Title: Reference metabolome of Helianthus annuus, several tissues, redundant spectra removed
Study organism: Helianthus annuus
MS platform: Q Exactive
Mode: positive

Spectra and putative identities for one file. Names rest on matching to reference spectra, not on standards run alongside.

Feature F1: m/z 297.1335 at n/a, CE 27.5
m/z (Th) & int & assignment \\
69.0344 & 100 & C4H5O+ \\
81.0706 & 95 & C6H9+ \\
105.0704 & 73 & C8H9+ loss of C7H12O6 \\
91.0548 & 70 & C7H7+ \\
261.1124 & 54 & C15H17O4+ loss of 2 H2O \\
95.0498 & 52 & C6H7O+ \\
147.1169 & 51 & C11H15+ loss of C4H6O6 \\
67.0551 & 48 & C5H7+ \\
93.0705 & 46 & C7H9+ \\
119.0858 & 45 & C9H11+ loss of C6H10O6 \\
79.0550 & 45 & C6H7+ \\
279.1233 & 40 & C15H19O5+ loss of H2O \\
121.0652 & 38 & C8H9O+ loss of C7H12O5 \\
173.0962 & 36 & C12H13O+ loss of C3H8O5 \\
243.1017 & 36 & C15H15O3+ loss of 3 H2O \\
215.1069 & 33 & C14H15O2+ loss of CH6O4 \\
165.1280 & 30 & C11H17O+ loss of C4H4O5 \\
95.0861 & 29 & C7H11+ \\
117.0703 & 29 & C9H9+ loss of C6H12O6 \\
129.0704 & 29 & C10H9+ loss of C5H12O6 \\
145.1013 & 28 & C11H13+ loss of C4H8O6 \\
297.1338 & 26 & C15H21O6+ precursor \\
69.0707 & 26 & C5H9+ \\
145.0651 & 25 & C10H9O+ loss of C5H12O5 \\
115.0394 & 24 & C5H7O3+ loss of C10H14O3 \\
169.1016 & 23 & C13H13+ loss of C2H8O6 \\
201.0920 & 23 & C13H13O2+ loss of C2H8O4 \\
197.0962 & 23 & C14H13O+ loss of CH8O5 \\
Result: Ion C15H21O6+, likely [M+H]+ of C15H20O6; structure open. Confidence 0.95.

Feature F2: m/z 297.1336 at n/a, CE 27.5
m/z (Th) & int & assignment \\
69.0344 & 100 & C4H5O+ \\
261.1126 & 51 & C15H17O4+ loss of 2 H2O \\
91.0549 & 43 & C7H7+ \\
109.1017 & 40 & C8H13+ loss of C7H8O6 \\
105.0704 & 38 & C8H9+ loss of C7H12O6 \\
95.0498 & 33 & C6H7O+ \\
173.0965 & 33 & C12H13O+ loss of C3H8O5 \\
81.0706 & 32 & C6H9+ \\
67.0551 & 31 & C5H7+ \\
279.1230 & 31 & C15H19O5+ loss of H2O \\
93.0706 & 31 & C7H9+ \\
215.1068 & 31 & C14H15O2+ loss of CH6O4 \\
243.1016 & 30 & C15H15O3+ loss of 3 H2O \\
121.0652 & 29 & C8H9O+ loss of C7H12O5 \\
145.1014 & 27 & C11H13+ loss of C4H8O6 \\
117.0702 & 26 & C9H9+ loss of C6H12O6 \\
297.1366 & 26 & C15H21O6+ precursor \\
115.0394 & 24 & C5H7O3+ loss of C10H14O3 \\
79.0550 & 24 & C6H7+ \\
143.0857 & 21 & C11H11+ loss of C4H10O6 \\
169.1014 & 20 & C13H13+ loss of C2H8O6 \\
119.0859 & 20 & C9H11+ loss of C6H10O6 \\
97.0291 & 19 & C5H5O2+ \\
129.0700 & 19 & C10H9+ loss of C5H12O6 \\
113.0603 & 19 & C6H9O2+ loss of C9H12O4 \\
201.0919 & 19 & C13H13O2+ loss of C2H8O4 \\
145.0649 & 18 & C10H9O+ loss of C5H12O5 \\
197.0963 & 18 & C14H13O+ loss of CH8O5 \\
Result: Ion C15H21O6+, likely [M+H]+ of C15H20O6; structure open. Confidence 0.95.

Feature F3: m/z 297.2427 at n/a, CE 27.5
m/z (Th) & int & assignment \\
71.0864 & 100 & C5H11+ \\
99.0810 & 93 & C6H11O+ loss of C12H22O2 \\
279.2320 & 50 & C18H31O2+ loss of H2O \\
147.1169 & 46 & C11H15+ loss of C7H18O3 \\
81.0707 & 43 & C6H9+ \\
95.0861 & 34 & C7H11+ \\
67.0551 & 29 & C5H7+ \\
105.0703 & 18 & C8H9+ loss of C10H24O3 \\
91.0549 & 17 & C7H7+ \\
163.1481 & 17 & C12H19+ loss of C6H14O3 \\
261.2216 & 17 & C18H29O+ loss of 2 H2O \\
165.1274 & 16 & C11H17O+ loss of C7H16O2 \\
107.0861 & 16 & C8H11+ loss of C10H22O3 \\
93.0704 & 16 & C7H9+ \\
69.0707 & 15 & C5H9+ \\
119.0860 & 14 & C9H11+ loss of C9H22O3 \\
79.0549 & 13 & C6H7+ \\
55.0552 & 13 & C4H7+ \\
121.1015 & 12 & C9H13+ loss of C9H20O3 \\
243.2111 & 12 & C18H27+ loss of 3 H2O \\
181.1595 & 10 & C12H21O+ loss of C6H12O2 \\
109.1017 & 10 & C8H13+ loss of C10H20O3 \\
83.0864 & 9 & C6H11+ \\
163.1121 & 9 & C11H15O+ loss of C7H18O2 \\
131.0858 & 9 & C10H11+ loss of C8H22O3 \\
123.1171 & 9 & C9H15+ loss of C9H18O3 \\
153.1278 & 8 & C10H17O+ loss of C8H16O2 \\
135.1170 & 7 & C10H15+ loss of C8H18O3 \\
Result: The ion is C18H33O3+. Confidence 1.00.

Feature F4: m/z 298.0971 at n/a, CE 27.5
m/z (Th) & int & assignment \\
136.0620 & 100 & C5H6N5+ protonated adenine \\
61.0116 & 5 & C2H5S+ \\
298.0968 & 3 & C11H16N5O3S+ precursor \\
75.0270 & 2 & C3H7S+ \\
Result: [M+H]+ of 5'-methylthioadenosine (C11H15N5O3S); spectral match. CSCC1OC(n2cnc3c(N)ncnc32)C(O)C1O. Class: Nucleosides, nucleotides, and analogues / 5-deoxyribonucleosides.

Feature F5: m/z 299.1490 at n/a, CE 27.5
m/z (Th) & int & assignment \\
93.0705 & 100 & C7H9+ \\
167.1069 & 88 & C10H15O2+ loss of C5H8O4 \\
149.0963 & 78 & C10H13O+ loss of C5H10O5 \\
121.1015 & 49 & C9H13+ loss of C6H10O6 \\
109.0652 & 47 & C7H9O+ loss of C8H14O5 \\
69.0707 & 45 & C5H9+ \\
81.0706 & 40 & C6H9+ \\
111.0809 & 32 & C7H11O+ loss of C8H12O5 \\
79.0550 & 24 & C6H7+ \\
97.0654 & 22 & C6H9O+ \\
139.1119 & 16 & C9H15O+ loss of C6H8O5 \\
95.0861 & 14 & C7H11+ \\
91.0548 & 12 & C7H7+ \\
299.1495 & 10 & C15H23O6+ precursor \\
71.0500 & 9 & C4H7O+ \\
55.0551 & 9 & C4H7+ \\
67.0551 & 9 & C5H7+ \\
107.0860 & 8 & C8H11+ loss of C7H12O6 \\
131.0858 & 8 & C10H11+ loss of C5H12O6 \\
69.0343 & 8 & C4H5O+ \\
105.0703 & 7 & C8H9+ loss of C7H14O6 \\
115.0393 & 7 & C5H7O3+ loss of C10H16O3 \\
95.0497 & 6 & C6H7O+ \\
57.0344 & 6 & C3H5O+ \\
109.1016 & 6 & C8H13+ loss of C7H10O6 \\
137.0963 & 5 & C9H13O+ loss of C6H10O5 \\
111.1172 & 5 & C8H15+ loss of C7H8O6 \\
253.1440 & 4 & C14H21O4+ loss of CH2O2 \\
Result: Ion C15H23O6+, likely [M+H]+ of C15H22O6; structure open. Confidence 0.72.

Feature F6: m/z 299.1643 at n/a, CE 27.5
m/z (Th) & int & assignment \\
299.1645 & 100 & C19H23O3+ precursor \\
271.1694 & 53 & C18H23O2+ loss of CO \\
243.1017 & 52 & C15H15O3+ loss of C4H8 \\
215.1067 & 30 & C14H15O2+ loss of C5H8O \\
217.0861 & 16 & C13H13O3+ loss of C6H10 \\
189.0911 & 15 & C12H13O2+ loss of C7H10O \\
67.0551 & 15 & C5H7+ \\
197.0964 & 14 & C14H13O+ loss of C5H10O2 \\
229.1224 & 12 & C15H17O2+ loss of C4H6O \\
109.1016 & 11 & C8H13+ loss of C11H10O3 \\
175.0757 & 10 & C11H11O2+ loss of C8H12O \\
211.1118 & 10 & C15H15O+ loss of C4H8O2 \\
173.0964 & 10 & C12H13O+ loss of C7H10O2 \\
257.1172 & 9 & C16H17O3+ loss of C3H6 \\
203.0704 & 9 & C12H11O3+ loss of C7H12 \\
253.1586 & 9 & C18H21O+ loss of CH2O2 \\
200.0834 & 9 & C13H12O2+• \\
187.1118 & 7 & C13H15O+ loss of C6H8O2 \\
270.1616 & 7 & C18H22O2+• \\
228.0783 & 7 & C14H12O3+• \\
159.0805 & 6 & C11H11O+ loss of C8H12O2 \\
81.0706 & 6 & C6H9+ \\
213.0905 & 6 &  \\
199.0752 & 5 & C13H11O2+ loss of C6H12O \\
171.0805 & 5 & C12H11O+ loss of C7H12O2 \\
214.0987 & 5 &  \\
239.1062 & 5 &  \\
201.0911 & 5 & C13H13O2+ loss of C6H10O \\
Result: The ion is C19H23O3+. Confidence 1.00.

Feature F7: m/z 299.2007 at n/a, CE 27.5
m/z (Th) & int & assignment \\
299.2006 & 100 & C20H27O2+ precursor \\
119.0859 & 68 & C9H11+ loss of C11H16O2 \\
145.1014 & 60 & C11H13+ loss of C9H14O2 \\
105.0704 & 31 & C8H9+ loss of C12H18O2 \\
95.0499 & 27 & C6H7O+ \\
157.1012 & 24 & C12H13+ loss of C8H14O2 \\
143.0855 & 23 & C11H11+ loss of C9H16O2 \\
281.1894 & 23 &  \\
107.0859 & 23 & C8H11+ loss of C12H16O2 \\
91.0548 & 22 & C7H7+ \\
173.0964 & 19 & C12H13O+ loss of C8H14O \\
159.1169 & 18 & C12H15+ loss of C8H12O2 \\
197.1329 & 17 & C15H17+ loss of C5H10O2 \\
131.0858 & 15 & C10H11+ loss of C10H16O2 \\
135.0805 & 15 & C9H11O+ loss of C11H16O \\
241.1588 & 15 & C17H21O+ loss of C3H6O \\
133.1014 & 14 & C10H13+ loss of C10H14O2 \\
109.0654 & 13 & C7H9O+ loss of C13H18O \\
257.1902 & 13 & C18H25O+ loss of C2H2O \\
117.0703 & 12 & C9H9+ loss of C11H18O2 \\
81.0707 & 12 & C6H9+ \\
155.0853 & 12 & C12H11+ loss of C8H16O2 \\
93.0706 & 12 & C7H9+ \\
253.1960 & 12 & C19H25+ loss of CH2O2 \\
95.0861 & 11 & C7H11+ \\
79.0549 & 10 & C6H7+ \\
67.0551 & 10 & C5H7+ \\
171.1171 & 10 & C13H15+ loss of C7H12O2 \\
Result: The ion is C20H27O2+. Confidence 1.00.

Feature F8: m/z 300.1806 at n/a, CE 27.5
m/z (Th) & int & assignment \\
210.1490 & 100 & C12H20NO2+ loss of C3H6O3 \\
228.1596 & 64 & C12H22NO3+ loss of C3H4O2 \\
211.1330 & 60 & C12H19O3+ loss of C3H7NO2 \\
254.1754 & 42 & C14H24NO3+ loss of CH2O2 \\
300.1801 & 41 & C15H26NO5+ precursor \\
193.1225 & 39 & C12H17O2+ loss of C3H9NO3 \\
81.0343 & 33 & C5H5O+ \\
256.1545 & 32 & C13H22NO4+ loss of C2H4O \\
90.0556 & 29 & C3H8NO2+ \\
81.0707 & 28 & C6H9+ \\
67.0551 & 22 & C5H7+ \\
79.0550 & 22 & C6H7+ \\
70.0659 & 22 & C4H8N+ \\
93.0704 & 19 & C7H9+ \\
91.0548 & 18 & C7H7+ \\
236.1646 & 16 & C14H22NO2+ loss of CH2O2 + H2O \\
82.0659 & 16 & C5H8N+ \\
105.0703 & 16 & C8H9+ loss of C7H17NO5 \\
55.0551 & 14 & C4H7+ \\
83.0862 & 14 & C6H11+ \\
282.1702 & 13 & C15H24NO4+ loss of H2O \\
238.1444 & 13 & C13H20NO3+ loss of C2H6O2 \\
83.0501 & 12 & C5H7O+ \\
119.0860 & 12 & C9H11+ loss of C6H15NO5 \\
80.0502 & 11 & C5H6N+ \\
95.0861 & 11 & C7H11+ \\
133.1014 & 11 & C10H13+ loss of C5H13NO5 \\
107.0861 & 11 & C8H11+ loss of C7H15NO5 \\
Result: The ion is C15H26NO5+. Confidence 0.99.

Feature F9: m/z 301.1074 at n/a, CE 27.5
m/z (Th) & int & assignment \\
181.0497 & 100 & C9H9O4+ loss of C8H8O \\
301.1068 & 53 & C17H17O5+ precursor \\
147.0442 & 39 & C9H7O2+ loss of C8H10O3 \\
105.0704 & 34 & C8H9+ loss of C9H8O5 \\
81.0706 & 31 & C6H9+ \\
91.0549 & 28 & C7H7+ \\
255.2108 & 27 &  \\
107.0860 & 26 & C8H11+ loss of C9H6O5 \\
119.0859 & 24 & C9H11+ loss of C8H6O5 \\
119.0496 & 21 & C8H7O+ loss of C9H10O4 \\
145.1014 & 20 & C11H13+ loss of C6H4O5 \\
93.0705 & 20 & C7H9+ \\
243.1384 & 19 &  \\
95.0861 & 19 & C7H11+ \\
120.0209 & 17 & C7H4O2+• \\
199.1483 & 17 &  \\
131.0858 & 17 & C10H11+ loss of C7H6O5 \\
79.0549 & 15 & C6H7+ \\
166.0264 & 15 & C8H6O4+• \\
159.1171 & 14 &  \\
133.1013 & 14 & C10H13+ loss of C7H4O5 \\
67.0551 & 14 & C5H7+ \\
147.1171 & 12 &  \\
143.0857 & 10 & C11H11+ loss of C6H6O5 \\
201.1636 & 10 &  \\
121.1015 & 10 & C9H13+ loss of C8H4O5 \\
157.1014 & 10 & C12H13+ loss of C5H4O5 \\
148.0156 & 9 &  \\
Result: Tentative composition C17H17O5+. Confidence 0.86.
Candidates for C17H16O5 [M+H]+, with the chance of each: Farrerol, Cc1c(O)c(C)c2c(c1O)C(=O)CC(c1ccc(O)cc1)O2 (26%); 2-(4-hydroxyphenyl)-6,8-dimethoxy-2,3-dihydrochromen-4-one, COc1cc(OC)c2c(c1)C(=O)CC(c1ccc(O)cc1)O2 (11%); Heliannone B, COc1ccc2c(c1OC)OC(c1ccc(O)cc1)CC2=O (5%); none of these (58%)

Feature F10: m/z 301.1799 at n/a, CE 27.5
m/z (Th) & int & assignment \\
243.1383 & 100 & C16H19O2+ loss of C3H6O \\
301.1799 & 30 & C19H25O3+ precursor \\
283.1697 & 27 & C19H23O2+ loss of H2O \\
189.0911 & 23 & C12H13O2+ loss of C7H12O \\
203.1069 & 19 & C13H15O2+ loss of C6H10O \\
255.2111 & 14 &  \\
229.1223 & 12 & C15H17O2+ loss of C4H8O \\
69.0343 & 11 & C4H5O+ \\
105.0704 & 11 & C8H9+ loss of C11H16O3 \\
241.1226 & 11 & C16H17O2+ loss of C3H8O \\
286.0473 & 11 &  \\
173.0965 & 10 & C12H13O+ loss of C7H12O2 \\
227.1068 & 9 & C15H15O2+ loss of C4H10O \\
81.0706 & 9 & C6H9+ \\
125.0964 & 9 & C8H13O+ loss of C11H12O2 \\
215.1430 & 9 & C15H19O+ loss of C4H6O2 \\
107.0860 & 9 & C8H11+ loss of C11H14O3 \\
145.1014 & 8 & C11H13+ loss of C8H12O3 \\
119.0859 & 7 & C9H11+ loss of C10H14O3 \\
228.1143 & 7 &  \\
109.1016 & 7 & C8H13+ loss of C11H12O3 \\
187.1120 & 6 & C13H15O+ loss of C6H10O2 \\
215.1074 & 6 & C14H15O2+ loss of C5H10O \\
95.0861 & 5 & C7H11+ \\
159.0806 & 5 & C11H11O+ loss of C8H14O2 \\
217.1230 & 5 & C14H17O2+ loss of C5H8O \\
213.0915 & 5 & C14H13O2+ loss of C5H12O \\
93.0705 & 5 & C7H9+ \\
Result: The ion is C19H25O3+. Confidence 0.99.

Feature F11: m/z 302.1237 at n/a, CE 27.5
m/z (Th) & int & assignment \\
140.0707 & 100 & C7H10NO2+ loss of C6H10O5 \\
182.0814 & 63 & C9H12NO3+ loss of C4H8O4 \\
95.0498 & 56 & C6H7O+ \\
85.0291 & 40 & C4H5O2+ \\
112.0761 & 37 & C6H10NO+ loss of C7H10O6 \\
97.0290 & 36 & C5H5O2+ \\
67.0551 & 35 & C5H7+ \\
69.0344 & 15 & C4H5O+ \\
206.0813 & 12 & C11H12NO3+ loss of C2H8O4 \\
248.0918 & 10 & C13H14NO4+ loss of 3 H2O \\
154.0865 & 9 & C8H12NO2+ loss of C5H8O5 \\
127.0394 & 8 & C6H7O3+ loss of C7H13NO4 \\
109.0287 & 8 & C6H5O2+ loss of C7H15NO5 \\
69.0708 & 7 & C5H9+ \\
81.0342 & 6 & C5H5O+ \\
178.0864 & 4 & C10H12NO2+ loss of C3H8O5 \\
103.0395 & 4 & C4H7O3+ loss of C9H13NO4 \\
113.0603 & 4 & C6H9O2+ loss of C7H11NO5 \\
145.0498 & 3 &  \\
136.0762 & 3 &  \\
57.0343 & 3 &  \\
61.0292 & 2 &  \\
84.0817 & 2 &  \\
65.0394 & 2 &  \\
164.0706 & 2 &  \\
124.0763 & 2 &  \\
Result: The ion is C13H20NO7+. Confidence 1.00.

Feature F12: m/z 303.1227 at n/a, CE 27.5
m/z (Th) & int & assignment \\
97.0290 & 100 & C5H5O2+ \\
303.1230 & 64 & C17H19O5+ precursor \\
231.1016 & 33 & C14H15O3+ loss of C3H4O2 \\
111.0445 & 28 & C6H7O2+ loss of C11H12O3 \\
285.1118 & 23 &  \\
201.0911 & 23 & C13H13O2+ loss of C4H6O3 \\
205.0861 & 19 & C12H13O3+ loss of C5H6O2 \\
245.1173 & 19 & C15H17O3+ loss of C2H2O2 \\
217.0861 & 18 & C13H13O3+ loss of C4H6O2 \\
233.1172 & 17 & C14H17O3+ loss of C3H2O2 \\
133.0651 & 17 & C9H9O+ loss of C8H10O4 \\
187.0754 & 16 & C12H11O2+ loss of C5H8O3 \\
167.0705 & 15 & C9H11O3+ loss of C8H8O2 \\
204.0782 & 15 & C12H12O3+• \\
173.0598 & 15 & C11H9O2+ loss of C6H10O3 \\
225.0911 & 14 & C15H13O2+ loss of C2H6O3 \\
175.0754 & 13 & C11H11O2+ loss of C6H8O3 \\
259.0963 & 13 & C15H15O4+ loss of C2H4O \\
191.0704 & 12 & C11H11O3+ loss of C6H8O2 \\
262.0832 & 12 &  \\
199.0754 & 11 & C13H11O2+ loss of C4H8O3 \\
189.0545 & 11 & C11H9O3+ loss of C6H10O2 \\
257.1172 & 11 & C16H17O3+ loss of CH2O2 \\
211.0754 & 11 & C14H11O2+ loss of C3H8O3 \\
193.0863 & 10 & C11H13O3+ loss of C6H6O2 \\
218.0940 & 10 & C13H14O3+• \\
253.0863 & 10 & C16H13O3+ loss of CH6O2 \\
207.1017 & 9 & C12H15O3+ loss of C5H4O2 \\
Result: The ion is C17H19O5+. Confidence 0.99.

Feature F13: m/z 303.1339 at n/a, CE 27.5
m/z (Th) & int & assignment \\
257.1287 & 100 & C15H17N2O2+ loss of CH2O2 \\
229.1338 & 39 & C14H17N2O+ loss of C2H2O3 \\
303.1338 & 24 & C16H19N2O4+ precursor \\
285.1232 & 11 &  \\
201.1387 & 8 & C13H17N2+ loss of C3H2O4 \\
212.1076 & 5 & C14H14NO+ loss of C2H5NO3 \\
122.0602 & 3 &  \\
259.1439 & 3 &  \\
242.1048 & 3 &  \\
81.0708 & 3 &  \\
229.0969 & 3 &  \\
138.0913 & 2 &  \\
173.0714 & 2 &  \\
228.0891 & 2 &  \\
227.0815 & 2 &  \\
240.1019 & 2 &  \\
214.1235 & 2 &  \\
214.1091 & 2 &  \\
95.0858 & 2 &  \\
Result: Ion C16H19N2O4+, likely [M+H]+ of C16H18N2O4; structure open. Confidence 0.89.
Candidates for C16H18N2O4 [M+H]+, with the chance of each: C=CC1=C(C)C(=CC2=C(C)C(CCC(=O)O)C(=O)N2)NC1=O (10%); CCC1=C(C)C(=O)NC1=CC1=NC(=O)C(CCC(=O)O)=C1C (in silico) (7%); none of these (83%)

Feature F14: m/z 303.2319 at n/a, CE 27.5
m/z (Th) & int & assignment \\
127.1120 & 100 & C8H15O+ loss of C12H16O \\
71.0500 & 52 & C4H7O+ \\
303.2308 & 30 & C20H31O2+ precursor \\
93.0705 & 29 & C7H9+ \\
95.0861 & 28 & C7H11+ \\
69.0707 & 27 & C5H9+ \\
109.1016 & 27 & C8H13+ loss of C12H18O2 \\
81.0706 & 23 & C6H9+ \\
111.1172 & 21 & C8H15+ loss of C12H16O2 \\
121.1016 & 20 & C9H13+ loss of C11H18O2 \\
105.0703 & 19 & C8H9+ loss of C12H22O2 \\
131.0856 & 19 & C10H11+ loss of C10H20O2 \\
285.2216 & 19 & C20H29O+ loss of H2O \\
107.0860 & 19 & C8H11+ loss of C12H20O2 \\
67.0551 & 19 & C5H7+ \\
119.0859 & 18 & C9H11+ loss of C11H20O2 \\
91.0548 & 17 & C7H7+ \\
79.0549 & 14 & C6H7+ \\
159.1169 & 14 & C12H15+ loss of C8H16O2 \\
121.0650 & 14 & C8H9O+ loss of C12H22O \\
177.0913 & 12 & C11H13O2+ loss of C9H18 \\
145.1013 & 12 & C11H13+ loss of C9H18O2 \\
135.1171 & 11 & C10H15+ loss of C10H16O2 \\
267.2106 & 11 & C20H27+ loss of 2 H2O \\
97.0654 & 11 & C6H9O+ \\
133.1013 & 11 & C10H13+ loss of C10H18O2 \\
229.1232 & 10 &  \\
55.0551 & 10 & C4H7+ \\
Result: The ion is C20H31O2+. Confidence 1.00.

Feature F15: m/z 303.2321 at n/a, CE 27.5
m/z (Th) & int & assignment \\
127.1120 & 100 & C8H15O+ loss of C12H16O \\
71.0500 & 49 & C4H7O+ \\
121.0652 & 12 & C8H9O+ loss of C12H22O \\
177.0911 & 12 & C11H13O2+ loss of C9H18 \\
229.1227 & 9 &  \\
81.0706 & 9 & C6H9+ \\
109.1017 & 7 & C8H13+ loss of C12H18O2 \\
303.2303 & 7 & C20H31O2+ precursor \\
259.1333 & 7 &  \\
285.1854 & 6 &  \\
95.0862 & 6 & C7H11+ \\
107.0860 & 6 & C8H11+ loss of C12H20O2 \\
203.1069 & 5 & C13H15O2+ loss of C7H16 \\
105.0703 & 5 & C8H9+ loss of C12H22O2 \\
67.0551 & 5 & C5H7+ \\
257.2263 & 5 & C19H29+ loss of CH2O2 \\
93.0705 & 5 & C7H9+ \\
189.0916 & 4 & C12H13O2+ loss of C8H18 \\
119.0857 & 4 &  \\
145.1010 & 4 &  \\
285.2215 & 3 &  \\
55.0552 & 3 &  \\
121.1015 & 3 &  \\
131.0860 & 3 &  \\
69.0707 & 3 &  \\
79.0550 & 3 &  \\
107.0496 & 3 &  \\
83.0862 & 3 &  \\
Result: The ion is C20H31O2+. Confidence 1.00.

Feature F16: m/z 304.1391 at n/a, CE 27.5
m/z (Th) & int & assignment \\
142.0864 & 100 & C7H12NO2+ loss of C6H10O5 \\
184.0970 & 87 & C9H14NO3+ loss of C4H8O4 \\
85.0291 & 73 & C4H5O2+ \\
97.0290 & 50 & C5H5O2+ \\
69.0707 & 45 & C5H9+ \\
71.0864 & 18 & C5H11+ \\
208.0974 & 18 & C11H14NO3+ loss of C2H8O4 \\
114.0917 & 17 & C6H12NO+ loss of C7H10O6 \\
127.0394 & 14 & C6H7O3+ loss of C7H15NO4 \\
250.1078 & 14 & C13H16NO4+ loss of 3 H2O \\
69.0343 & 14 & C4H5O+ \\
109.0290 & 12 & C6H5O2+ loss of C7H17NO5 \\
60.0454 & 10 & C2H6NO+ \\
86.0244 & 8 & C3H4NO2+ \\
145.0494 & 8 & C6H9O4+ loss of C7H13NO3 \\
81.0341 & 8 & C5H5O+ \\
103.0395 & 6 & C4H7O3+ \\
61.0291 & 5 & C2H5O2+ \\
57.0344 & 4 & C3H5O+ \\
97.0655 & 4 & C6H9O+ \\
96.0814 & 4 &  \\
304.1390 & 4 & C13H22NO7+ precursor \\
138.0915 & 4 &  \\
84.0452 & 3 &  \\
220.0972 & 3 &  \\
156.1016 & 3 &  \\
99.0445 & 2 &  \\
73.0292 & 2 &  \\
Result: The ion is C13H22NO7+. Confidence 0.98.

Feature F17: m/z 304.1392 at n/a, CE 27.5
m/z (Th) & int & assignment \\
200.1283 & 100 & C10H18NO3+ loss of C3H4O4 \\
130.0501 & 52 & C5H8NO3+ loss of C8H14O4 \\
85.0291 & 28 & C4H5O2+ \\
88.1127 & 24 & C5H14N+ \\
172.1333 & 20 & C9H18NO2+ loss of C4H4O5 \\
218.1389 & 12 & C10H20NO4+ loss of C3H2O3 \\
102.0554 & 9 & C4H8NO2+ \\
84.0450 & 9 & C4H6NO+ \\
71.0863 & 9 & C5H11+ \\
Result: The ion is C13H22NO7+. Likely class: Carboxylic acids and derivatives. Confidence 0.93.

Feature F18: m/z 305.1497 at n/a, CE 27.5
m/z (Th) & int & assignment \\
136.0759 & 100 & C8H10NO+ loss of C8H11NO3 \\
164.0708 & 80 & C9H10NO2+ loss of C7H11NO2 \\
152.0708 & 19 & C8H10NO2+ loss of C8H11NO2 \\
182.0814 & 15 & C9H12NO3+ loss of C7H9NO \\
70.0660 & 11 & C4H8N+ \\
124.0759 & 10 & C7H10NO+ loss of C9H11NO3 \\
112.0760 & 9 & C6H10NO+ loss of C10H11NO3 \\
81.0707 & 6 & C6H9+ \\
93.0705 & 5 & C7H9+ \\
91.0548 & 5 & C7H7+ \\
122.0601 & 5 & C7H8NO+ loss of C9H13NO3 \\
170.0813 & 5 & C8H12NO3+ loss of C8H9NO \\
140.0707 & 4 & C7H10NO2+ loss of C9H11NO2 \\
287.1385 & 4 &  \\
67.0552 & 4 &  \\
109.1017 & 3 &  \\
108.0810 & 2 &  \\
305.1481 & 2 & C16H21N2O4+ precursor \\
105.0702 & 2 &  \\
53.0395 & 2 &  \\
Result: The ion is C16H21N2O4+. Likely class: Pyridines and derivatives. Confidence 1.00.

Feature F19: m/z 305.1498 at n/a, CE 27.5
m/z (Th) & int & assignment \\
136.0759 & 100 & C8H10NO+ loss of C8H11NO3 \\
164.0708 & 77 & C9H10NO2+ loss of C7H11NO2 \\
152.0708 & 20 & C8H10NO2+ loss of C8H11NO2 \\
182.0814 & 17 & C9H12NO3+ loss of C7H9NO \\
124.0760 & 11 & C7H10NO+ loss of C9H11NO3 \\
170.0815 & 5 & C8H12NO3+ loss of C8H9NO \\
91.0548 & 4 & C7H7+ \\
122.0605 & 4 &  \\
93.0705 & 4 &  \\
287.1394 & 4 &  \\
67.0551 & 2 &  \\
305.1486 & 2 & C16H21N2O4+ precursor \\
Result: The ion is C16H21N2O4+. Likely class: Pyridines and derivatives. Confidence 1.00.

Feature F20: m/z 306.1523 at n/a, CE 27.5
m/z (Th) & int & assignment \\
306.1516 & 100 & C17H24NO2S+ precursor \\
180.0479 & 29 & C9H10NOS+ loss of C8H14O \\
179.0401 & 24 & C9H9NOS+• \\
206.0637 & 22 & C11H12NOS+ loss of C6H12O \\
147.0680 & 15 & C9H9NO+• \\
288.1419 & 15 & C17H22NOS+ loss of H2O \\
127.1120 & 12 & C8H15O+ loss of C9H9NOS \\
71.0500 & 10 & C4H7O+ \\
173.0837 & 9 & C11H11NO+• \\
232.0793 & 8 & C13H14NOS+ loss of C4H10O \\
146.0599 & 7 & C9H8NO+ loss of C8H16OS \\
220.0789 & 6 & C12H14NOS+ loss of C5H10O \\
187.0989 & 4 & C12H13NO+• \\
192.0478 & 4 & C10H10NOS+ loss of C7H14O \\
67.0549 & 4 & C5H7+ \\
174.0917 & 3 & C11H12NO+ loss of C6H12OS \\
60.0453 & 3 & C2H6NO+ \\
81.0706 & 3 & C6H9+ \\
137.0596 & 3 & C8H9O2+ loss of C9H15NS \\
95.0859 & 3 & C7H11+ \\
69.0706 & 2 & C5H9+ \\
107.0859 & 2 & C8H11+ loss of C9H13NO2S \\
109.1013 & 2 & C8H13+ loss of C9H11NO2S \\
218.0630 & 2 &  \\
160.0757 & 2 & C10H10NO+ loss of C7H14OS \\
93.0704 & 2 & C7H9+ \\
55.0549 & 2 & C4H7+ \\
119.0857 & 2 & C9H11+ loss of C8H13NO2S \\
Result: Ion C17H24NO2S+, likely [M+H]+ of C17H23NO2S; structure open. Confidence 0.75.

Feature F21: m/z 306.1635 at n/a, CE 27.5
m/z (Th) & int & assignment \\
57.0708 & 100 & C4H9+ \\
106.0657 & 65 & C7H8N+ \\
201.1059 & 56 & C9H17N2OS+ loss of C7H7N \\
116.0533 & 46 & C5H10NS+ loss of C11H14N2O \\
86.0608 & 17 & C4H8NO+ \\
137.0599 & 16 &  \\
145.0433 & 12 & C5H9N2OS+ loss of C11H15N \\
59.9912 & 11 & CH2NS+ \\
250.1018 & 5 & C12H16N3OS+ loss of C4H8 \\
306.1642 & 5 & C16H24N3OS+ precursor \\
208.0541 & 4 & C9H10N3OS+ loss of C7H14 \\
102.0378 & 2 & C4H8NS+ \\
Result: buprofezin, C16H23N3OS, [M+H]+, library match (level 2). SMILES CC(C)N1C(=O)N(c2ccccc2)CSC1=NC(C)(C)C

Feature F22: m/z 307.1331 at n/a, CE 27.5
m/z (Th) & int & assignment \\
223.0754 & 100 & C15H11O2+ loss of C5H8O \\
97.0653 & 18 & C6H9O+ \\
195.0806 & 16 & C14H11O+ loss of C6H8O2 \\
307.1335 & 12 & C20H19O3+ precursor \\
83.0498 & 9 & C5H7O+ \\
55.0551 & 9 & C4H7+ \\
241.0862 & 9 & C15H13O3+ loss of C5H6 \\
167.0856 & 6 & C13H11+ loss of C7H8O3 \\
211.0421 & 5 &  \\
152.0621 & 5 &  \\
79.0549 & 4 & C6H7+ \\
93.0705 & 4 &  \\
121.0650 & 4 &  \\
91.0548 & 3 &  \\
289.1226 & 3 &  \\
289.1783 & 3 &  \\
81.0706 & 3 &  \\
246.1044 & 3 &  \\
263.0741 & 2 &  \\
69.0707 & 2 &  \\
67.0550 & 2 &  \\
95.0861 & 2 &  \\
178.0625 & 2 &  \\
105.0704 & 2 &  \\
179.0168 & 2 &  \\
165.0695 & 2 &  \\
251.0718 & 2 &  \\
Result: The ion is C20H19O3+. Confidence 0.98.
